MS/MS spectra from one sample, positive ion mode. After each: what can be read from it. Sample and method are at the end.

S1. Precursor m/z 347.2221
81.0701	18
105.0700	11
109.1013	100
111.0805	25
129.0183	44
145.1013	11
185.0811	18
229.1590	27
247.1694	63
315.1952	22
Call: C21H31O4+; most likely C21H30O4 as [M+H]+. No structure assigned. Estimated probability 0.80. RT = 590 s.
Peaks: 81.0701 = C6H9+; 105.0700 = C8H9+; 109.1013 = C8H13+; 111.0805 = C7H11O+; 129.0183 = C5H5O4+; 145.1013 = C11H13+; 185.0811 = C9H13O4+; 229.1590 = C16H21O+; 247.1694 = C16H23O2+; 315.1952 = C20H27O3+

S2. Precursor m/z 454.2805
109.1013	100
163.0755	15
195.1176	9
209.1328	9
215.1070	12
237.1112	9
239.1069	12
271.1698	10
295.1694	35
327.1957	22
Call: C24H40NO7+; most likely C24H36O7 as [M+NH4]+. No structure assigned. Estimated probability 0.99. RT = 592 s.
Peaks: 109.1013 = C8H13+; 163.0755 = C10H11O2+; 195.1176 = C15H15+; 209.1328 = C16H17+; 215.1070 = C14H15O2+; 239.1069 = C16H15O2+; 327.1957 = C21H27O3+

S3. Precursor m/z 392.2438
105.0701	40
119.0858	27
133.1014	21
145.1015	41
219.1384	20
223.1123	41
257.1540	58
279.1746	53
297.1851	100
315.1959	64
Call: The ion is C22H34NO5+. Estimated probability 1.00. RT = 596 s.
Peaks: 105.0701 = C8H9+; 119.0858 = C9H11+; 133.1014 = C10H13+; 145.1015 = C11H13+; 219.1384 = C14H19O2+; 257.1540 = C17H21O2+; 279.1746 = C20H23O+; 297.1851 = C20H25O2+; 315.1959 = C20H27O3+

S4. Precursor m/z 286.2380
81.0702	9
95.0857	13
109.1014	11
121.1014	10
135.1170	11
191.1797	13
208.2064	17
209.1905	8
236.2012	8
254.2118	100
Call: C16H32NO3+; most likely C16H31NO3 as [M+H]+. No structure assigned. Estimated probability 0.99. RT = 597 s.
Peaks: 81.0702 = C6H9+; 95.0857 = C7H11+; 109.1014 = C8H13+; 121.1014 = C9H13+; 135.1170 = C10H15+; 191.1797 = C14H23+; 208.2064 = C14H26N+; 209.1905 = C14H25O+; 236.2012 = C15H26NO+; 254.2118 = C15H28NO2+

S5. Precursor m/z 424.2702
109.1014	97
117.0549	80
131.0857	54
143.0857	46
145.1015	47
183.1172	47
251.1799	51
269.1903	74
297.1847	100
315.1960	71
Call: C23H38NO6+; most likely C23H34O6 as [M+NH4]+. No structure assigned. Estimated probability 0.98. RT = 598 s.
Peaks: 109.1014 = C8H13+; 117.0549 = C5H9O3+; 131.0857 = C10H11+; 143.0857 = C11H11+; 145.1015 = C11H13+; 183.1172 = C14H15+; 297.1847 = C20H25O2+; 315.1960 = C20H27O3+

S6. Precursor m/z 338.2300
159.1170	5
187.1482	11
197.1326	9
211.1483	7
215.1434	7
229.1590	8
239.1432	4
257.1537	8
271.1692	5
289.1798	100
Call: Unassigned. RT = 603 s

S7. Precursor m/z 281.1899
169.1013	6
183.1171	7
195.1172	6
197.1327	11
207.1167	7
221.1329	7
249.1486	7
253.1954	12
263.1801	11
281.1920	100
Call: The ion is C20H25O+. Estimated probability 1.00. RT = 604 s.
Peaks: 169.1013 = C13H13+; 183.1171 = C14H15+; 195.1172 = C15H15+; 197.1327 = C15H17+; 207.1167 = C16H15+; 221.1329 = C17H17+; 253.1954 = C19H25+; 263.1801 = C20H23+; 281.1920 = precursor

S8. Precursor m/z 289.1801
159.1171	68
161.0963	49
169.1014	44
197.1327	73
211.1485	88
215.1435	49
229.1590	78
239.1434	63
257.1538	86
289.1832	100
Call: Not annotated. RT = 606 s

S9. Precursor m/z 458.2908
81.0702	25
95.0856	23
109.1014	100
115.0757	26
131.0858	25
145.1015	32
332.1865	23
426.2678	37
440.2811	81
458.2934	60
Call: The ion is C27H40NO5+. Estimated probability 0.99. RT = 607 s.
Peaks: 81.0702 = C6H9+; 95.0856 = C7H11+; 109.1014 = C8H13+; 115.0757 = C6H11O2+; 131.0858 = C10H11+; 145.1015 = C11H13+; 332.1865 = C19H26NO4+; 440.2811 = C27H38NO4+; 458.2934 = precursor

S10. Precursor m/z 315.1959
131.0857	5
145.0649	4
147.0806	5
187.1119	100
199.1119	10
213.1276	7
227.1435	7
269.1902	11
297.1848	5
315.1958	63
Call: [M+H]+ of C20H26O3. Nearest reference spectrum 1,4a-dimethyl-9-oxo-7-propan-2-yl-3,4,10,10a-tetrahydro-2H-phenanthrene-1-carboxylic acid, CC(C)c1ccc2c(c1)C(=O)CC1C(C)(C(=O)O)CCCC21C; the fit is partial, so an isomer is as likely. RT = 608 s.
Peaks: 131.0857 = C10H11+; 145.0649 = C10H9O+; 147.0806 = C10H11O+; 187.1119 = C13H15O+; 199.1119 = C14H15O+; 213.1276 = C15H17O+; 227.1435 = C16H19O+; 269.1902 = C19H25O+; 315.1958 = precursor

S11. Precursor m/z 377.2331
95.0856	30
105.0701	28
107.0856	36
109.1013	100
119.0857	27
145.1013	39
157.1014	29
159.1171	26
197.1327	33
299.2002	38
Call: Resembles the [M+H-H2O]+ spectrum of flexicanlin A (C=C1C(=O)C23C(O)CC4C(C)(C)CCCC4(COC(C)=O)C2C(O)CC1C3O, m/z 375.2166); the precursor differs by +H2. That gives C22H33O5+. Most simply two more hydrogens (a reduced form), position undetermined. The link is tentative. RT = 610 s.
Peaks: 95.0856 = C7H11+; 105.0701 = C8H9+; 107.0856 = C8H11+; 109.1013 = C8H13+; 119.0857 = C9H11+; 145.1013 = C11H13+; 157.1014 = C12H13+; 159.1171 = C12H15+; 197.1327 = C15H17+; 299.2002 = C20H27O2+

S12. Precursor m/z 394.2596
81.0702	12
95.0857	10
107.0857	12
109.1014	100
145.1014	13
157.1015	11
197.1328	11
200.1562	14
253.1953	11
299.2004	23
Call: C22H36NO5+; most likely C22H32O5 as [M+NH4]+. No structure assigned. Estimated probability 0.99. RT = 610 s.
Peaks: 81.0702 = C6H9+; 95.0857 = C7H11+; 107.0857 = C8H11+; 109.1014 = C8H13+; 145.1014 = C11H13+; 157.1015 = C12H13+; 197.1328 = C15H17+; 200.1562 = C15H20+•; 253.1953 = C19H25+; 299.2004 = C20H27O2+

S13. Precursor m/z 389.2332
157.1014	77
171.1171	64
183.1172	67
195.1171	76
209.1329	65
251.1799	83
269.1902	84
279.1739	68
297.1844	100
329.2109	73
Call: The ion is C23H33O5+. Estimated probability 1.00. RT = 612 s.
Peaks: 157.1014 = C12H13+; 171.1171 = C13H15+; 183.1172 = C14H15+; 195.1171 = C15H15+; 209.1329 = C16H17+; 251.1799 = C19H23+; 269.1902 = C19H25O+; 279.1739 = C20H23O+; 297.1844 = C20H25O2+; 329.2109 = C21H29O3+

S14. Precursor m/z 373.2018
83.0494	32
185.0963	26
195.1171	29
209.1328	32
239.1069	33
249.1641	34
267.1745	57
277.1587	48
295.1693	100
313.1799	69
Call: The ion is C22H29O5+. Estimated probability 1.00. RT = 613 s.
Peaks: 83.0494 = C5H7O+; 185.0963 = C13H13O+; 195.1171 = C15H15+; 209.1328 = C16H17+; 239.1069 = C16H15O2+; 249.1641 = C19H21+; 267.1745 = C19H23O+; 277.1587 = C20H21O+; 295.1693 = C20H23O2+; 313.1799 = C20H25O3+

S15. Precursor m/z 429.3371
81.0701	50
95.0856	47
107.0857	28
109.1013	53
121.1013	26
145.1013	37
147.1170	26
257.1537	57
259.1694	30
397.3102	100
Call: C28H45O3+; most likely C28H44O3 as [M+H]+. No structure assigned. Estimated probability 0.82. RT = 613 s.
Chance of each structure for C28H44O3 [M+H]+: Ergosterol peroxide, CC(C)C(C)C=CC(C)C1CCC2C1(C)CCC1C23C=CC2(CC(O)CCC12C)OO3: 12%; none of these: 88%
Peaks: 81.0701 = C6H9+; 95.0856 = C7H11+; 107.0857 = C8H11+; 109.1013 = C8H13+; 121.1013 = C9H13+; 145.1013 = C11H13+; 147.1170 = C11H15+; 257.1537 = C17H21O2+; 259.1694 = C17H23O2+; 397.3102 = C27H41O2+

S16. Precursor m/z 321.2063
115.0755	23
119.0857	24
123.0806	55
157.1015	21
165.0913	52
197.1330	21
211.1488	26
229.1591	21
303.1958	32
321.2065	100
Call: The ion is C19H29O4+. Estimated probability 1.00. RT = 615 s.
Peaks: 115.0755 = C6H11O2+; 119.0857 = C9H11+; 123.0806 = C8H11O+; 157.1015 = C12H13+; 165.0913 = C10H13O2+; 211.1488 = C16H19+; 229.1591 = C16H21O+; 303.1958 = C19H27O3+; 321.2065 = precursor

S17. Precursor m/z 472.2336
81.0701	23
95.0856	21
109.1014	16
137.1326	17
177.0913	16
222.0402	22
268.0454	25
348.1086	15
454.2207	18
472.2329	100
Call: Ion formula probably C26H34NO7+. Estimated probability 0.84. RT = 616 s.
Peaks: 81.0701 = C6H9+; 95.0856 = C7H11+; 109.1014 = C8H13+; 137.1326 = C10H17+; 177.0913 = C11H13O2+; 222.0402 = C10H8NO5+; 268.0454 = C11H10NO7+; 348.1086 = C17H18NO7+; 472.2329 = precursor

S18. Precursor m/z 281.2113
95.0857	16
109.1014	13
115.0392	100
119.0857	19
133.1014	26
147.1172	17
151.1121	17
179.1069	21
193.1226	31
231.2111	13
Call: The ion is C17H29O3+. Estimated probability 0.96. RT = 617 s.
Peaks: 95.0857 = C7H11+; 109.1014 = C8H13+; 115.0392 = C5H7O3+; 119.0857 = C9H11+; 133.1014 = C10H13+; 147.1172 = C11H15+; 151.1121 = C10H15O+; 179.1069 = C11H15O2+; 193.1226 = C12H17O2+

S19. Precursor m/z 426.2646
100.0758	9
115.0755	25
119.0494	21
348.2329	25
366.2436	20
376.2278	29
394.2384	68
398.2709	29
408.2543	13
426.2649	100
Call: The ion is C26H36NO4+. Estimated probability 1.00. RT = 619 s.
Peaks: 100.0758 = C5H10NO+; 115.0755 = C6H11O2+; 119.0494 = C8H7O+; 348.2329 = C24H30NO+; 366.2436 = C24H32NO2+; 376.2278 = C25H30NO2+; 394.2384 = C25H32NO3+; 398.2709 = C25H36NO3+; 408.2543 = C26H34NO3+; 426.2649 = precursor

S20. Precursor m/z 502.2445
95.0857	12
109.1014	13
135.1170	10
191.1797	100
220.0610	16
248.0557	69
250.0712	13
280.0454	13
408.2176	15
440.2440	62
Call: The ion is C27H36NO8+. Estimated probability 0.97. RT = 619 s.
Peaks: 95.0857 = C7H11+; 109.1014 = C8H13+; 135.1170 = C10H15+; 191.1797 = C14H23+; 220.0610 = C11H10NO4+; 248.0557 = C12H10NO5+; 250.0712 = C12H12NO5+; 280.0454 = C12H10NO7+; 408.2176 = C25H30NO4+; 440.2440 = C26H34NO5+

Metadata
Source given for the study: environmental samples
Mass spectrometer: Q Exactive
Run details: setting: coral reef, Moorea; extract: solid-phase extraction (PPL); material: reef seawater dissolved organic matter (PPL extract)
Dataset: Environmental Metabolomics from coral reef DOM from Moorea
